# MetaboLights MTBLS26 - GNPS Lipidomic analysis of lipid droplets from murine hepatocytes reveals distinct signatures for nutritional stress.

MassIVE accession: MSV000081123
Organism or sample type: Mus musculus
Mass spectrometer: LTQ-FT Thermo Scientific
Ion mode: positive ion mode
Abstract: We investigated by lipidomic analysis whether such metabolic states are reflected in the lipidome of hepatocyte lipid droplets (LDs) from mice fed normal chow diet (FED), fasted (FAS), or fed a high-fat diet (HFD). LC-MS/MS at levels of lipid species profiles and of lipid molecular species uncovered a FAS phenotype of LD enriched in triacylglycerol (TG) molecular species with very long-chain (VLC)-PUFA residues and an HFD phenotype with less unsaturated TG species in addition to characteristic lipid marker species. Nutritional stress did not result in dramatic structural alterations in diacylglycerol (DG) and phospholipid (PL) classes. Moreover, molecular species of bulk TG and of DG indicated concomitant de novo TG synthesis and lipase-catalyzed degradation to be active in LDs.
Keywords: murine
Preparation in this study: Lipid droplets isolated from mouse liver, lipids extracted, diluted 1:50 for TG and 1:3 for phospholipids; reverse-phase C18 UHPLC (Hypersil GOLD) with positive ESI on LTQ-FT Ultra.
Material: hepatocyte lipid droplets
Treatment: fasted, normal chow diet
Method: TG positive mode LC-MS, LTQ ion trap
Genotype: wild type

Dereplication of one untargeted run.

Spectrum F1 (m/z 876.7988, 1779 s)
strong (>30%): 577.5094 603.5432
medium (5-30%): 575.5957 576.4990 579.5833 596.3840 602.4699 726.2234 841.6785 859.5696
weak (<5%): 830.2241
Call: Composition C55H106NO6+; not identified further. Likely class: Glycerolipids.
Peak formulas, by exact mass: 576.4990 C36H66NO4+

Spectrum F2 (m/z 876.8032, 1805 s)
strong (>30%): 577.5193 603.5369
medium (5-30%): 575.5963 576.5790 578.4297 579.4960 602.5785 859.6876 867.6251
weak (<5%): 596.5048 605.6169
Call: Ion C55H106NO6+, likely [M+NH4]+ of C55H102O6; structure open. Likely class: Glycerolipids.
Peak formulas, by exact mass: 603.5369 C39H71O4+; 579.4960 C36H67O5+; 577.5193 C37H69O4+
